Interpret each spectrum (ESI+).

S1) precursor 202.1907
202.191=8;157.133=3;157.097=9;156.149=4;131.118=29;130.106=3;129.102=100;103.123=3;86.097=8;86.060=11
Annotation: The ion is C10H24N3O+. Estimated probability 0.97. Retention time: 273 s.
Annotated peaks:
  86.060: C4H8NO+
  86.097: C5H12N+
  129.102: C6H13N2O+ (C4H11N lost)
  131.118: C6H15N2O+ (C4H9N lost)
  202.191: C10H24N3O+ (precursor)

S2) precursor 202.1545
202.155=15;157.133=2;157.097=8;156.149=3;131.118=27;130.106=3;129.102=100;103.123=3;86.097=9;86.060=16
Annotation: The ion is C9H20N3O2+. Estimated probability 1.00. Retention time: 273 s.
Annotated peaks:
  86.060: C4H8NO+
  86.097: C5H12N+
  129.102: C6H13N2O+ (C3H7NO lost)
  131.118: C6H15N2O+ (C3H5NO lost)
  157.097: C7H13N2O2+ (C2H7N lost)
  202.155: C9H20N3O2+ (precursor)

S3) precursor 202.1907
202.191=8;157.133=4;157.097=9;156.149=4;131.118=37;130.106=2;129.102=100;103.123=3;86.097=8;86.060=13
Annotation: The ion is C10H24N3O+. Estimated probability 0.97. Retention time: 273 s.
Annotated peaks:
  86.060: C4H8NO+
  86.097: C5H12N+
  129.102: C6H13N2O+ (C4H11N lost)
  131.118: C6H15N2O+ (C4H9N lost)
  202.191: C10H24N3O+ (precursor)

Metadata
Run type: blank
Method: carboxylic derivatization
Study: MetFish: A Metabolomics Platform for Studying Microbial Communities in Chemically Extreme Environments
